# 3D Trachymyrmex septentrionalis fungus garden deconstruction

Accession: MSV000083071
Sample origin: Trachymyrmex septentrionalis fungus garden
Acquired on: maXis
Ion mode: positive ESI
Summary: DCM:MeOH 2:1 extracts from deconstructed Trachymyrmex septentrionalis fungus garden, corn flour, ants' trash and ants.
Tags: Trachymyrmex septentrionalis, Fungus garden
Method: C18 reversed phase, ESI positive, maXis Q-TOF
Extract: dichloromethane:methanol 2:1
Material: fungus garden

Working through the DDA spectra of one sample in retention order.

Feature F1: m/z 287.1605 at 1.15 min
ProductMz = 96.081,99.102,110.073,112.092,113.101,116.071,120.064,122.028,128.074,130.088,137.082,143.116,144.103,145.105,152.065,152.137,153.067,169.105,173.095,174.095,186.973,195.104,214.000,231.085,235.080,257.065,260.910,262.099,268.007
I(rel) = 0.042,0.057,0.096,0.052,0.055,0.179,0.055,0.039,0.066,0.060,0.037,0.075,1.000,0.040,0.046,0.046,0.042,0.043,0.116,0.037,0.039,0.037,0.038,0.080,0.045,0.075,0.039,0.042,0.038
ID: Likely formula C13H22N2O5 ([M+H]+, ion C13H23N2O5+). Likely class: Carboxylic acids and derivatives.
Fragment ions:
96.081 = C6H10N+
116.071 = C5H10NO2+
144.103 = C7H14NO2+
153.067 = C7H9N2O2+

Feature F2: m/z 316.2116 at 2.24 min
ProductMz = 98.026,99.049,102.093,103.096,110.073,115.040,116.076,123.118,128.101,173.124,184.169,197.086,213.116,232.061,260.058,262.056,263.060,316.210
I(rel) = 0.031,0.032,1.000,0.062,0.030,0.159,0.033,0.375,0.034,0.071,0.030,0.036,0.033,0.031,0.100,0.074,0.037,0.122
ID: Composition C16H30NO5+; not identified further.
Fragment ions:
102.093 = C5H12NO+
115.040 = C5H7O3+
123.118 = C9H15+
316.210 = precursor
Possible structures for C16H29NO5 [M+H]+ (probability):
COC(=O)CCC(=O)OCCN1C(C)(C)CC(O)CC1(C)C (9%)
COC(=O)CCC(=O)OC1CC(C)(C)N(CCO)C(C)(C)C1 (in silico) (3%)
other (88%)

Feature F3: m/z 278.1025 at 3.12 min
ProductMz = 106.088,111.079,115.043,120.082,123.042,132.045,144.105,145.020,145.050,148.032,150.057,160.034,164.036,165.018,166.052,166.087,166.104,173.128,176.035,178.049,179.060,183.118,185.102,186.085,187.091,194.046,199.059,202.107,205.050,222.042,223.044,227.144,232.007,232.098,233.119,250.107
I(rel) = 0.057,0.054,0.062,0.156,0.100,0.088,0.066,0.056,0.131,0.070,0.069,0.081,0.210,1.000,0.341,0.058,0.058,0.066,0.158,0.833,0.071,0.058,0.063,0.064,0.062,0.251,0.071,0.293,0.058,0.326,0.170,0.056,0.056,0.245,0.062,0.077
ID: Composition C14H16NO5+; not identified further.
Fragment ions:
120.082 = C8H10N+
132.045 = C8H6NO+
145.050 = C6H9O4+
164.036 = C8H6NO3+
165.018 = C8H5O4+
166.087 = C9H12NO2+
176.035 = C9H6NO3+
194.046 = C9H8NO4+
205.050 = C11H9O4+
222.042 = C10H8NO5+
232.098 = C13H14NO3+
250.107 = C13H16NO4+

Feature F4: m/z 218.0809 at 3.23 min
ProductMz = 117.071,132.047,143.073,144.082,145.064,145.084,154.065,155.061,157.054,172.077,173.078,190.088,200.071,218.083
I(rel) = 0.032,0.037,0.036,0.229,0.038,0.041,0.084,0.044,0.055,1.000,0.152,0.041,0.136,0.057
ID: Likely formula C12H11NO3 ([M+H]+, ion C12H12NO3+).
Fragment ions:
144.082 = C10H10N+
154.065 = C11H8N+
172.077 = C11H10NO+
190.088 = C11H12NO2+
200.071 = C12H10NO2+
218.083 = precursor

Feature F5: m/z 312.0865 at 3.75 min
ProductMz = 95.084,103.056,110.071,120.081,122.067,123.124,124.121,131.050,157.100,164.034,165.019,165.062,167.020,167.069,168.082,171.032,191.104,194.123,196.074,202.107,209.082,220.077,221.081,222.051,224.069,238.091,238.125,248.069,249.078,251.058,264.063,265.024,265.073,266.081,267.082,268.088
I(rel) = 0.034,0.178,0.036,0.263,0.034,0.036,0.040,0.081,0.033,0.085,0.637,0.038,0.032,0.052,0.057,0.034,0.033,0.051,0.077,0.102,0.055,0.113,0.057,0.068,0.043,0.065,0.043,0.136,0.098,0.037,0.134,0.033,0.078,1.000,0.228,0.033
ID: Likely formula C17H13NO5 ([M+H]+, ion C17H14NO5+).
Fragment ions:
131.050 = C9H7O+
164.034 = C8H6NO3+
165.019 = C8H5O4+
168.082 = C12H10N+
220.077 = C15H10NO+
248.069 = C13H12O5+•
266.081 = C16H12NO3+

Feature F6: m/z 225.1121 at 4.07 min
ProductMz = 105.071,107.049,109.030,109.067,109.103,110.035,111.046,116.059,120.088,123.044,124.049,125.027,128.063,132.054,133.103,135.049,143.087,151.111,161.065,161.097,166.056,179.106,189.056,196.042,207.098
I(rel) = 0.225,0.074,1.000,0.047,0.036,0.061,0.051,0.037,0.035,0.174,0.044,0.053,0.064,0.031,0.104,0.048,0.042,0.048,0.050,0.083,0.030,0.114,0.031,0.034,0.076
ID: Likely formula C12H16O4 ([M+H]+, ion C12H17O4+).
Fragment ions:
105.071 = C8H9+
107.049 = C7H7O+
109.030 = C6H5O2+
123.044 = C7H7O2+
143.087 = C11H11+
151.111 = C10H15O+
161.097 = C11H13O+

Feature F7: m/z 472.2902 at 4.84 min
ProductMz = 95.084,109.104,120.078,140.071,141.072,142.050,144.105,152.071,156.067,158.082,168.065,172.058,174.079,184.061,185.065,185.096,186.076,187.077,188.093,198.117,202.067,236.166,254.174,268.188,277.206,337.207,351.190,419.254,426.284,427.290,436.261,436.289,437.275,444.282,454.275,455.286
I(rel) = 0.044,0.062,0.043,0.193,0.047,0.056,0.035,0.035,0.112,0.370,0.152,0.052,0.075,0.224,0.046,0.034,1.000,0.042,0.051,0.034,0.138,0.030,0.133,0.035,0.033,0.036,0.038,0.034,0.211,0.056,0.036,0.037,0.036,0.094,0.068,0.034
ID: Composition C24H42NO8+; not identified further. Likely class: Carboxylic acids and derivatives.
Fragment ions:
140.071 = C7H10NO2+
142.050 = C6H8NO3+
158.082 = C7H12NO3+
184.061 = C8H10NO4+
186.076 = C8H12NO4+
188.093 = C8H14NO4+
426.284 = C23H40NO6+

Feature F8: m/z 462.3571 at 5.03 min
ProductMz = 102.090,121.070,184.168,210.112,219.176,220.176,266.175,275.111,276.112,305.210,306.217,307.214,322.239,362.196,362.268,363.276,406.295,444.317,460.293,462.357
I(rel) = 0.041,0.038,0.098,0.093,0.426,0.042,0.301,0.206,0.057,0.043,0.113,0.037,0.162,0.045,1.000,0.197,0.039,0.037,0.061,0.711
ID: Likely formula C28H47NO4 ([M+H]+, ion C28H48NO4+).
Fragment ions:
219.176 = C15H23O+
266.175 = C15H24NO3+
305.210 = C19H29O3+
322.239 = C19H32NO3+
362.268 = C22H36NO3+
363.276 = C22H37NO3+•
462.357 = precursor
Possible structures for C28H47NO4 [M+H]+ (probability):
CC(C)(C)c1cc(CCC(=O)OCCN2C(C)(C)CC(O)CC2(C)C)cc(C(C)(C)C)c1O (in silico) (16%)
CCCCc1cc(CCC(=O)OCCN2C(C)(C)CC(O)CC2(C)C)cc(CCCC)c1O (15%)
other (69%)

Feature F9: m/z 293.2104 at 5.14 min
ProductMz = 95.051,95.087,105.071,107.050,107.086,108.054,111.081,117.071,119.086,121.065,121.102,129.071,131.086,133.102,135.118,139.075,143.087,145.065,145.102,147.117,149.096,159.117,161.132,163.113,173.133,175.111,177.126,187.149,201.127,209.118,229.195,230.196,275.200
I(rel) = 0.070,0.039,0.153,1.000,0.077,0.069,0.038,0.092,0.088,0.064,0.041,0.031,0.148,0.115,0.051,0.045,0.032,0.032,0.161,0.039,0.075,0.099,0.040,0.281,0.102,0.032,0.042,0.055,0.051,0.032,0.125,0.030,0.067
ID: Composition C18H29O3+; not identified further.
Fragment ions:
105.071 = C8H9+
107.050 = C7H7O+
107.086 = C8H11+
117.071 = C9H9+
119.086 = C9H11+
121.065 = C8H9O+
121.102 = C9H13+
131.086 = C10H11+
133.102 = C10H13+
135.118 = C10H15+
139.075 = C8H11O2+
145.102 = C11H13+
149.096 = C10H13O+
159.117 = C12H15+
161.132 = C12H17+
163.113 = C11H15O+
173.133 = C13H17+
187.149 = C14H19+
229.195 = C17H25+
275.200 = C18H27O2+

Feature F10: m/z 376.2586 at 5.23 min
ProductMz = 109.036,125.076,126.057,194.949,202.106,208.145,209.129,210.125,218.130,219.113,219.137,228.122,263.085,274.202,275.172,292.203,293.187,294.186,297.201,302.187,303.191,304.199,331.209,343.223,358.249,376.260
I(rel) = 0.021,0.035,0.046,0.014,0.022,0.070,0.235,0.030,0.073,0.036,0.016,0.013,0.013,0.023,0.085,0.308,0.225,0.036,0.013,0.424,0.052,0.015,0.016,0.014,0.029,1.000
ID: Composition C21H34N3O3+; not identified further.
Fragment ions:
126.057 = C6H8NO2+
208.145 = C11H18N3O+
209.129 = C11H17N2O2+
210.125 = C10H16N3O2+
218.130 = C12H16N3O+
219.113 = C12H15N2O2+
292.203 = C16H26N3O2+
293.187 = C16H25N2O3+
294.186 = C20H24NO+
302.187 = C17H24N3O2+
358.249 = C21H32N3O2+
376.260 = precursor

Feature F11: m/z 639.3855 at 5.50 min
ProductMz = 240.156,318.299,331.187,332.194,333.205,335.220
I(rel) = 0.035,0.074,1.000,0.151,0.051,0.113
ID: Composition C36H56NaO8+; not identified further.
Fragment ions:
331.187 = C18H28NaO4+
333.205 = C18H30NaO4+
335.220 = C18H32NaO4+

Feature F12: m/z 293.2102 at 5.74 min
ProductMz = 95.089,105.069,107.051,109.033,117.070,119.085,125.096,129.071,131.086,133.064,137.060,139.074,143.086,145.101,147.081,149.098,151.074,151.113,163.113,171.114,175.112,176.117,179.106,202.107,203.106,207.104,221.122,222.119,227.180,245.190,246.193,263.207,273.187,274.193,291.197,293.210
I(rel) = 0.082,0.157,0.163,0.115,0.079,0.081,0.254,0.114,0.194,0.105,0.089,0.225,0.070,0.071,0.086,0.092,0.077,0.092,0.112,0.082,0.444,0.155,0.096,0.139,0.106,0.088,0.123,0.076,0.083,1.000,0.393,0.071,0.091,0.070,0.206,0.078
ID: Composition C18H29O3+; not identified further.
Fragment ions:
107.051 = C7H7O+
117.070 = C9H9+
119.085 = C9H11+
125.096 = C8H13O+
129.071 = C10H9+
131.086 = C10H11+
137.060 = C8H9O2+
143.086 = C11H11+
145.101 = C11H13+
147.081 = C10H11O+
151.113 = C10H15O+
163.113 = C11H15O+
175.112 = C12H15O+
179.106 = C11H15O2+
207.104 = C12H15O3+
227.180 = C17H23+
245.190 = C17H25O+
293.210 = precursor

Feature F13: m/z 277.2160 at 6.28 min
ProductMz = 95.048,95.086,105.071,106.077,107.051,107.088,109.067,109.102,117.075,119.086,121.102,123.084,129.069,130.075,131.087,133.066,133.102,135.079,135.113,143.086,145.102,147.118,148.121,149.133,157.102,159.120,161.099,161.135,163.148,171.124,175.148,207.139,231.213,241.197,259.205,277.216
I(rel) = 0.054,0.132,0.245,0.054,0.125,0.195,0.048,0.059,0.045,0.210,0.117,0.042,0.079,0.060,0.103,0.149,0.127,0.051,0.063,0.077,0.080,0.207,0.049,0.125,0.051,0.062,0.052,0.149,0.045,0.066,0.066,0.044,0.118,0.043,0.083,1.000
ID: Composition C18H29O2+; not identified further.
Fragment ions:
95.086 = C7H11+
105.071 = C8H9+
109.102 = C8H13+
119.086 = C9H11+
121.102 = C9H13+
131.087 = C10H11+
133.066 = C9H9O+
133.102 = C10H13+
143.086 = C11H11+
145.102 = C11H13+
147.118 = C11H15+
149.133 = C11H17+
163.148 = C12H19+
175.148 = C13H19+
207.139 = C13H19O2+
231.213 = C17H27+
241.197 = C18H25+
259.205 = C18H27O+
277.216 = precursor

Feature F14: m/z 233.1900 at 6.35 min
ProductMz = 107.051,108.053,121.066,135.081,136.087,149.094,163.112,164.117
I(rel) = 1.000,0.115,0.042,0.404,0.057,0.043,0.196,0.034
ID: Composition C16H25O+; not identified further.
Fragment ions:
107.051 = C7H7O+
135.081 = C9H11O+
163.112 = C11H15O+

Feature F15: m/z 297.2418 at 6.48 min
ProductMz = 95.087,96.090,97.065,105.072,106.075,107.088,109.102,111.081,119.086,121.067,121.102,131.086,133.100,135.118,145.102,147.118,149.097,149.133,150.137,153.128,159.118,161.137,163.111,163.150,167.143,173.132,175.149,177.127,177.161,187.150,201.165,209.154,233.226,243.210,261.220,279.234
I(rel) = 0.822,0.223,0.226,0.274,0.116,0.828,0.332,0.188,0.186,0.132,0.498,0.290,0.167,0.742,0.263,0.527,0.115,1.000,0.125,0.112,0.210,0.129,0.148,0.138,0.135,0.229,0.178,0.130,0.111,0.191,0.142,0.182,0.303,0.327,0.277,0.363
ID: Composition C18H33O3+; not identified further.
Fragment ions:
97.065 = C6H9O+
109.102 = C8H13+
111.081 = C7H11O+
119.086 = C9H11+
121.102 = C9H13+
131.086 = C10H11+
135.118 = C10H15+
145.102 = C11H13+
147.118 = C11H15+
149.097 = C10H13O+
149.133 = C11H17+
153.128 = C10H17O+
159.118 = C12H15+
163.111 = C11H15O+
163.150 = C12H19+
167.143 = C11H19O+
201.165 = C15H21+
209.154 = C13H21O2+
233.226 = C17H29+
243.210 = C18H27+
279.234 = C18H31O2+

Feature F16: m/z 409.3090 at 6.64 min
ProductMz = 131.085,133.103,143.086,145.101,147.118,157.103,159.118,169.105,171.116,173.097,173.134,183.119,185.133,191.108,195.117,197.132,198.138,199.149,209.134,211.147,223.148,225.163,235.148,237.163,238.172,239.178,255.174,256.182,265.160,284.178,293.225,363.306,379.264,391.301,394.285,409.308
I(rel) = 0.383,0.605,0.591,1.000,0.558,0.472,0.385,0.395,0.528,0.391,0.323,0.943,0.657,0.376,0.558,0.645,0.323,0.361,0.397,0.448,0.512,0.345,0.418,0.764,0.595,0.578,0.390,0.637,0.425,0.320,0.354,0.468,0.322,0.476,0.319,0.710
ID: Ion formula probably C28H41O2+.
Fragment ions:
131.085 = C10H11+
143.086 = C11H11+
145.101 = C11H13+
147.118 = C11H15+
159.118 = C12H15+
173.097 = C12H13O+
173.134 = C13H17+
183.119 = C14H15+
185.133 = C14H17+
191.108 = C12H15O2+
195.117 = C15H15+
199.149 = C15H19+
209.134 = C16H17+
223.148 = C17H19+
225.163 = C17H21+
235.148 = C18H19+
237.163 = C18H21+
238.172 = C18H22+•
255.174 = C18H23O+
256.182 = C18H24O+•
265.160 = C19H21O+
284.178 = C19H24O2+•
363.306 = C27H39+
379.264 = C26H35O2+
391.301 = C28H39O+
409.308 = precursor

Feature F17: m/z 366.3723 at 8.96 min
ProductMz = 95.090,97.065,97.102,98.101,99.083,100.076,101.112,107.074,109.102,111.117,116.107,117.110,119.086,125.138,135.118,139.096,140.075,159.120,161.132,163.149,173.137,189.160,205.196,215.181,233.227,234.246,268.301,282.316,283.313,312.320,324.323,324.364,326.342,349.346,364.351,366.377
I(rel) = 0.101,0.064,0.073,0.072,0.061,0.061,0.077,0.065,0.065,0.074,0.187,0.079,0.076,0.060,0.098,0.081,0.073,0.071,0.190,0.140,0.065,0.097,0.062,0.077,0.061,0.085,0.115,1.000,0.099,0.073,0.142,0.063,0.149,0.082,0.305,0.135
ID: Composition C24H48NO+; not identified further.
Fragment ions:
97.065 = C6H9O+
97.102 = C7H13+
100.076 = C5H10NO+
109.102 = C8H13+
111.117 = C8H15+
116.107 = C6H14NO+
119.086 = C9H11+
163.149 = C12H19+
268.301 = C18H38N+
282.316 = C19H40N+
324.364 = C22H46N+
326.342 = C21H44NO+
349.346 = C24H45O+
366.377 = precursor

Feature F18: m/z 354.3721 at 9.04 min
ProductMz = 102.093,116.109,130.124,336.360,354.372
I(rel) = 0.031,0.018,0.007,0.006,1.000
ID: Likely formula C23H47NO ([M+H]+, ion C23H48NO+). Likely class: Fatty Acyls.
Fragment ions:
102.093 = C5H12NO+
130.124 = C7H16NO+
354.372 = precursor
Possible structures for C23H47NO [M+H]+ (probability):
N,N-dimethylhenicosanamide, CCCCCCCCCCCCCCCCCCCCC(=O)N(C)C (25%)
N-methyldocosanamide, CCCCCCCCCCCCCCCCCCCCCC(=O)NC (10%)
other (65%)

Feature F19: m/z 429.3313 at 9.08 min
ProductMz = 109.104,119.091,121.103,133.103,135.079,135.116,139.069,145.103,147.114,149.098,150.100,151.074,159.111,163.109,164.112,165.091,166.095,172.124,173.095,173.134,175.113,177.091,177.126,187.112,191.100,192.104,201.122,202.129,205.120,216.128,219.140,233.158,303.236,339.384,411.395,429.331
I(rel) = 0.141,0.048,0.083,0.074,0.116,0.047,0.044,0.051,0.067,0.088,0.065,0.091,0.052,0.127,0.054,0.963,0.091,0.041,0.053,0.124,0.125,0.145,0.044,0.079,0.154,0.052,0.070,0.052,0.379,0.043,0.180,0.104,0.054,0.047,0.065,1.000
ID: Unknown.

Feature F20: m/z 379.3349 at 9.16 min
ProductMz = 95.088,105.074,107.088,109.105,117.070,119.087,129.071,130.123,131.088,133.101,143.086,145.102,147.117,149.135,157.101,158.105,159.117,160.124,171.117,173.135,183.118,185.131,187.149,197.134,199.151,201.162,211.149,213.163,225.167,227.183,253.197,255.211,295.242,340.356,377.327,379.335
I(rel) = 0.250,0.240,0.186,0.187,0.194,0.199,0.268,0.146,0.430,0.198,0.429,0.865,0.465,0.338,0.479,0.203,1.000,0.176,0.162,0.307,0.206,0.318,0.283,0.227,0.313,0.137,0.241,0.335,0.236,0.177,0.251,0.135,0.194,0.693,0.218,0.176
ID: Composition C28H43+; not identified further. Likely class: Steroids and steroid derivatives.
Fragment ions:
117.070 = C9H9+
129.071 = C10H9+
133.101 = C10H13+
143.086 = C11H11+
145.102 = C11H13+
147.117 = C11H15+
157.101 = C12H13+
159.117 = C12H15+
160.124 = C12H16+•
171.117 = C13H15+
183.118 = C14H15+
187.149 = C14H19+
197.134 = C15H17+
211.149 = C16H19+
253.197 = C19H25+
255.211 = C19H27+
295.242 = C22H31+
379.335 = precursor

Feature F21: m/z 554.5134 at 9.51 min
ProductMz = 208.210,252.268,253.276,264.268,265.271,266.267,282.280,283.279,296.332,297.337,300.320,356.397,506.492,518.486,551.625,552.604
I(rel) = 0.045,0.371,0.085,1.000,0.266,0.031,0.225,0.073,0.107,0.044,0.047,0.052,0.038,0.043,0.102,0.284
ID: Likely formula C34H67NO4 ([M+H]+, ion C34H68NO4+).
Fragment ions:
252.268 = C17H34N+
264.268 = C18H34N+
282.280 = C18H36NO+
296.332 = C20H42N+
